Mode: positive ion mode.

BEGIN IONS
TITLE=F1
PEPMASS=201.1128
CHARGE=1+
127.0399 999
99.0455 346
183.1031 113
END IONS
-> Ion formula C10H17O4+; adduct and structure open. Another ion of the same compound would help confirm this. Estimated probability 0.92. Retention time: 6.0 min.
Fragment ions: 183.1031 C10H15O3+; 127.0399 C6H7O3+

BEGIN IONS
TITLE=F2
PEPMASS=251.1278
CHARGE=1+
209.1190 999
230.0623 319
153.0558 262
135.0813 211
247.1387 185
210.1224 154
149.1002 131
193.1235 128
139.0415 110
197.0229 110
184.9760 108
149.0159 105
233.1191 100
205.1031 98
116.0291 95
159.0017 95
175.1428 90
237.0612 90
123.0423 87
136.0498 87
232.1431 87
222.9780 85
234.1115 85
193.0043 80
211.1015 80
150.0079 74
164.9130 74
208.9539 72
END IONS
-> Ion formula C14H19O4+; adduct and structure open. Estimated probability 0.99. Retention time: 6.1 min.
Fragment ions: 233.1191 C14H17O3+; 209.1190 C12H17O3+; 193.1235 C12H17O2+; 153.0558 C8H9O3+; 135.0813 C9H11O+

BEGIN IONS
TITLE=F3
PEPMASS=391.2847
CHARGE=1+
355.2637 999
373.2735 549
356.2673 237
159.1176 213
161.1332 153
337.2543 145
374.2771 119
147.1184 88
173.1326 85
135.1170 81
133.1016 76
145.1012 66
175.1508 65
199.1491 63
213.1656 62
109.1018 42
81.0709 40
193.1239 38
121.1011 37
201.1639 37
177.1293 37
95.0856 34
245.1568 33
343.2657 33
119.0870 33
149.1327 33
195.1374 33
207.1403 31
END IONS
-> Ion formula C24H39O4+; adduct and structure open. Estimated probability 1.00. Retention time: 6.2 min.
Fragment ions: 355.2637 C24H35O2+; 337.2543 C24H33O+; 213.1656 C16H21+; 199.1491 C15H19+; 173.1326 C13H17+; 161.1332 C12H17+; 159.1176 C12H15+; 147.1184 C11H15+; 145.1012 C11H13+; 135.1170 C10H15+; 133.1016 C10H13+; 109.1018 C8H13+

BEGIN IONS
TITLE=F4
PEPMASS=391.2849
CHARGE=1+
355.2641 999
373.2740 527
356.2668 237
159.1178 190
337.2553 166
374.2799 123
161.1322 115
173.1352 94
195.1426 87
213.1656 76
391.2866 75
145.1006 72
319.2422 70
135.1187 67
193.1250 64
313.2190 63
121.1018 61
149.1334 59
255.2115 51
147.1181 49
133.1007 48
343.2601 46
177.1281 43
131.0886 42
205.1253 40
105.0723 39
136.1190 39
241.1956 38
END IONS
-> Ion formula C24H39O4+; adduct and structure open. Estimated probability 1.00. Retention time: 6.2 min.
Fragment ions: 391.2866 C24H39O4+ precursor; 373.2740 C24H37O3+; 355.2641 C24H35O2+; 337.2553 C24H33O+; 319.2422 C24H31+; 313.2190 C21H29O2+; 255.2115 C19H27+; 213.1656 C16H21+; 177.1281 C12H17O+; 161.1322 C12H17+; 159.1178 C12H15+; 149.1334 C11H17+; 147.1181 C11H15+; 121.1018 C9H13+

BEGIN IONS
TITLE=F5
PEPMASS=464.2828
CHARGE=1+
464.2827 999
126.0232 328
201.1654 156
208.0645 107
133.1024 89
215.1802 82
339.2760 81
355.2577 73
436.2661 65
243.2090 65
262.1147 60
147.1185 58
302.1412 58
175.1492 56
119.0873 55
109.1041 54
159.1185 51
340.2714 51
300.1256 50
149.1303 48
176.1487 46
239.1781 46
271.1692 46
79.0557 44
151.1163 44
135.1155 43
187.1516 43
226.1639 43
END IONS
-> Ion formula C26H42NO4S+; adduct and structure open. Estimated probability 0.98. Retention time: 6.3 min.
Fragment ions: 464.2827 C26H42NO4S+ precursor; 436.2661 C25H40O4S+•; 302.1412 C17H20NO4+; 271.1692 C18H23O2+; 226.1639 C13H24NS+; 215.1802 C16H23+; 208.0645 C7H14NO4S+; 201.1654 C15H21+; 187.1516 C11H23S+; 175.1492 C13H19+; 159.1185 C12H15+; 133.1024 C10H13+; 126.0232 C2H8NO3S+

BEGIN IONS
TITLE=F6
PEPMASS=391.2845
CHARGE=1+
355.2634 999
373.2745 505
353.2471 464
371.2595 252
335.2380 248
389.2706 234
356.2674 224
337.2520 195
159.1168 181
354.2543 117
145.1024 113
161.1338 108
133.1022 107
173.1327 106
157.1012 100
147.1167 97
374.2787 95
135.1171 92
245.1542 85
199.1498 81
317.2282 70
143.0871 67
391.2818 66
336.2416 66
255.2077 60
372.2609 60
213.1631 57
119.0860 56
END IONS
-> Ion formula C24H39O4+; adduct and structure open. Likely class: Steroids and steroid derivatives. Estimated probability 1.00. Retention time: 6.3 min.
Fragment ions: 391.2818 C24H39O4+ precursor; 373.2745 C24H37O3+; 355.2634 C24H35O2+; 245.1542 C16H21O2+; 199.1498 C15H19+; 173.1327 C13H17+; 161.1338 C12H17+; 159.1168 C12H15+; 157.1012 C12H13+; 147.1167 C11H15+; 145.1024 C11H13+; 143.0871 C11H11+; 135.1171 C10H15+; 133.1022 C10H13+; 119.0860 C9H11+

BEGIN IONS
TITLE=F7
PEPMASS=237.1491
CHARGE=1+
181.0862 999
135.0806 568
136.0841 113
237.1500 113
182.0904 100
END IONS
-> Ion formula C14H21O3+; adduct and structure open. Estimated probability 1.00. Retention time: 6.3 min.
Fragment ions: 237.1500 C14H21O3+ precursor; 181.0862 C10H13O3+; 135.0806 C9H11O+

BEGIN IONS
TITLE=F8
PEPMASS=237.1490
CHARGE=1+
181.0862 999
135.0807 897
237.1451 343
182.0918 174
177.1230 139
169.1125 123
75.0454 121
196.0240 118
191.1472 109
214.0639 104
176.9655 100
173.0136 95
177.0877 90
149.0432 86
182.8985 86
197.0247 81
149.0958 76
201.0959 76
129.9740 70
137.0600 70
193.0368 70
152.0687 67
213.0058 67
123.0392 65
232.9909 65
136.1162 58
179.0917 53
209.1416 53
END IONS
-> Ion formula C14H21O3+; adduct and structure open. Estimated probability 0.95. Retention time: 6.3 min.
Fragment ions: 181.0862 C10H13O3+; 149.0958 C10H13O+; 137.0600 C8H9O2+; 135.0807 C9H11O+; 75.0454 C3H7O2+

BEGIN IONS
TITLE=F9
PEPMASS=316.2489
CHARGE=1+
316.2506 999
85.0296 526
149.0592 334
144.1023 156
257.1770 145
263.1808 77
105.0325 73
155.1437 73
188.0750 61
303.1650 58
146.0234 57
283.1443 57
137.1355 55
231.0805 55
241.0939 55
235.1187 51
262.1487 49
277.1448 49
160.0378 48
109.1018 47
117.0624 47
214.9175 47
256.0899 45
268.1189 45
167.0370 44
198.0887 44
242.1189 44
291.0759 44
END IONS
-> CAR 10:0, C17H33NO4, [M+H]+; acylcarnitine by its class-specific fragments. Retention time: 6.3 min.
Fragment ions: 316.2506 C17H34NO4+ precursor; 257.1770 C14H25O4+; 155.1437 C10H19O+; 144.1023 C7H14NO2+; 109.1018 C8H13+; 85.0296 C4H5O2+

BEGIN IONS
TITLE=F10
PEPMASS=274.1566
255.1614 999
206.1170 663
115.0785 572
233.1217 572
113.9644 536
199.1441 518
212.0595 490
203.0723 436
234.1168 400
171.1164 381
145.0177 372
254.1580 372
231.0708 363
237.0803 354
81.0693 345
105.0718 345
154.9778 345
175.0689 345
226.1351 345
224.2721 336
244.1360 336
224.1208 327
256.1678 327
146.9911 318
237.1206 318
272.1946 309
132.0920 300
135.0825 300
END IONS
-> Unassigned. Retention time: 6.4 min.

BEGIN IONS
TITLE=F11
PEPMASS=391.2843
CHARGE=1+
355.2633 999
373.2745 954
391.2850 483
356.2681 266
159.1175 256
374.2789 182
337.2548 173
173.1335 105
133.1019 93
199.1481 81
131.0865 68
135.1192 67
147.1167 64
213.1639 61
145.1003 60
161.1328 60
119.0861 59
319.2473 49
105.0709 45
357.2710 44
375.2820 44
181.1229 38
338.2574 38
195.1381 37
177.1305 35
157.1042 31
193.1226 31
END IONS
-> Ion formula C24H39O4+; adduct and structure open. Estimated probability 1.00. Retention time: 6.4 min.
Fragment ions: 391.2850 C24H39O4+ precursor; 373.2745 C24H37O3+; 355.2633 C24H35O2+; 337.2548 C24H33O+; 213.1639 C16H21+; 199.1481 C15H19+; 173.1335 C13H17+; 161.1328 C12H17+; 159.1175 C12H15+; 147.1167 C11H15+; 133.1019 C10H13+; 131.0865 C10H11+; 119.0861 C9H11+; 105.0709 C8H9+

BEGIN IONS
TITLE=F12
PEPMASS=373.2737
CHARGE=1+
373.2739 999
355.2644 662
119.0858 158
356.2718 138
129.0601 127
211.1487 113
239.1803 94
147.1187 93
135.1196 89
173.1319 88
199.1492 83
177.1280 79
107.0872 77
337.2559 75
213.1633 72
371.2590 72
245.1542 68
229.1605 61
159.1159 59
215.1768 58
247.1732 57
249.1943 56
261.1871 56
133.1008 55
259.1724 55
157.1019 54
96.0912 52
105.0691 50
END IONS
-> Ion formula C24H37O3+; adduct and structure open. Likely class: Steroids and steroid derivatives. Estimated probability 1.00. Retention time: 6.7 min.
Fragment ions: 373.2739 C24H37O3+ precursor; 356.2718 C24H36O2+•; 355.2644 C24H35O2+; 261.1871 C17H25O2+; 245.1542 C16H21O2+; 239.1803 C18H23+; 229.1605 C16H21O+; 211.1487 C16H19+; 199.1492 C15H19+; 177.1280 C12H17O+; 157.1019 C12H13+; 133.1008 C10H13+; 119.0858 C9H11+

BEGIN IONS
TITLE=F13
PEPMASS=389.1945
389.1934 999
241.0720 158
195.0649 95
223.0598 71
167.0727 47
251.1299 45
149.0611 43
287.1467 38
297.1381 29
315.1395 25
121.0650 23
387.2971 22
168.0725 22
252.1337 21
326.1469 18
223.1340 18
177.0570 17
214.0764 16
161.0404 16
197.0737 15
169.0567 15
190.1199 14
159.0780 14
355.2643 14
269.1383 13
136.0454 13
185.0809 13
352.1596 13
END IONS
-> No confident match or formula. Retention time: 6.9 min.

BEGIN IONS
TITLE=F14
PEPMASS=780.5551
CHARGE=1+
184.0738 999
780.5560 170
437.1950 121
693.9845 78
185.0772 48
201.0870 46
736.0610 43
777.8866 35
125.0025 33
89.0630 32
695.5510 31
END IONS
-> Level 3: PC 36:5 | C44H78NO8P | [M+H]+. Retention time: 7.1 min.
Fragment ions: 780.5560 C44H79NO8P+ precursor; 184.0738 C5H15NO4P+

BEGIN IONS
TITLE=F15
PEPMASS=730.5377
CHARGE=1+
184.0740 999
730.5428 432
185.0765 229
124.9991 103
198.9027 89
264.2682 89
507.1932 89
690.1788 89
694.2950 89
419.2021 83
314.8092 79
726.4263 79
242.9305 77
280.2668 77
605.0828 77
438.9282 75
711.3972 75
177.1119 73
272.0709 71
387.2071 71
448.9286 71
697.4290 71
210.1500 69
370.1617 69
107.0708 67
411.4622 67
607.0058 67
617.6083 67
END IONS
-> Fragments are those of a phosphatidylcholine. Mass fits PC 32:2, C40H76NO8P, as [M+H]+. Retention time: 7.4 min.
Fragment ions: 730.5428 C40H77NO8P+ precursor; 210.1500 C12H20NO2+; 184.0740 C5H15NO4P+; 107.0708 C4H11O3+

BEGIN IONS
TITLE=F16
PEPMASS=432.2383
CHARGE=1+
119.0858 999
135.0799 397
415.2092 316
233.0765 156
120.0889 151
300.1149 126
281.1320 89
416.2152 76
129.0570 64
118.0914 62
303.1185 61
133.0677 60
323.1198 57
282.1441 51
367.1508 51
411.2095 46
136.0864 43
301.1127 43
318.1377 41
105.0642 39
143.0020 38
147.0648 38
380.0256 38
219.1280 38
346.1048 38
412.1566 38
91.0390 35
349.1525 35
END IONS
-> Ion formula C24H34NO6+; adduct and structure open. Estimated probability 0.95. Retention time: 7.5 min.
Fragment ions: 300.1149 C21H16O2+•; 119.0858 C9H11+

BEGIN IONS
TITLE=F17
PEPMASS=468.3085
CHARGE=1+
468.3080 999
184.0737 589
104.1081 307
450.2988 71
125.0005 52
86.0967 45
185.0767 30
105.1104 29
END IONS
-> [M+H]+ of LPC 14:0, C22H46NO7P (rule-based lipid annotation). Retention time: 7.6 min.
Fragment ions: 468.3080 C22H47NO7P+ precursor; 450.2988 C22H45NO6P+; 184.0737 C5H15NO4P+; 125.0005 C2H6O4P+; 104.1081 C5H14NO+; 86.0967 C5H12N+

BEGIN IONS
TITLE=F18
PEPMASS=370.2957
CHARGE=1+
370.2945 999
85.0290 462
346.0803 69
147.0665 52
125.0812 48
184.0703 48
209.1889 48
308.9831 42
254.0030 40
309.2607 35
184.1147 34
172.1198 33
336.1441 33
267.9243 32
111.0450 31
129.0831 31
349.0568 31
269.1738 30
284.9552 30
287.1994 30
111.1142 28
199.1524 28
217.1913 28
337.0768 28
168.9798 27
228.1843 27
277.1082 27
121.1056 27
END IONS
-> Ion formula C21H40NO4+; adduct and structure open. Estimated probability 0.94. Retention time: 7.6 min.
Fragment ions: 370.2945 C21H40NO4+ precursor; 147.0665 C6H11O4+; 111.0450 C6H7O2+; 85.0290 C4H5O2+

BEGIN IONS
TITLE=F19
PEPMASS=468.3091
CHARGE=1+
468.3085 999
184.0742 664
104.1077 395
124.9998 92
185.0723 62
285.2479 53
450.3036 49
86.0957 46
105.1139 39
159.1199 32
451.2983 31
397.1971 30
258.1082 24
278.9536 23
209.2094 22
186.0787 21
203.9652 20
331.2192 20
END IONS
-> Level 3: LPC 14:0 | C22H46NO7P | [M+H]+. Retention time: 7.6 min.
Fragment ions: 468.3085 C22H47NO7P+ precursor; 184.0742 C5H15NO4P+; 124.9998 C2H6O4P+; 104.1077 C5H14NO+

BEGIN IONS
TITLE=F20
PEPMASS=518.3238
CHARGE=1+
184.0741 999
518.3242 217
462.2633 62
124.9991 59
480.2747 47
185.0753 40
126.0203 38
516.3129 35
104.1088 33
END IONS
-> LPC 18:3, C26H48NO7P, [M+H]+; lysophosphatidylcholine by its class-specific fragments. The chain is known only by its carbons and double bonds. Retention time: 7.7 min.
Fragment ions: 518.3242 C26H49NO7P+ precursor; 462.2633 C22H41NO7P+; 184.0741 C5H15NO4P+

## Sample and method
Organism: Mus musculus
MS platform: maXis 4G
Study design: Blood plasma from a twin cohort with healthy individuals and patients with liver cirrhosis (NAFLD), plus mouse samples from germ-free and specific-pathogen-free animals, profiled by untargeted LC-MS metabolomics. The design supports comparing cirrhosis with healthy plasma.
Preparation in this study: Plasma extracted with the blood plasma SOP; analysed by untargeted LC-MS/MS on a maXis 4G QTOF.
Group: specific-pathogen-free mouse
Dataset: Nobel twin study blood plasma
MassIVE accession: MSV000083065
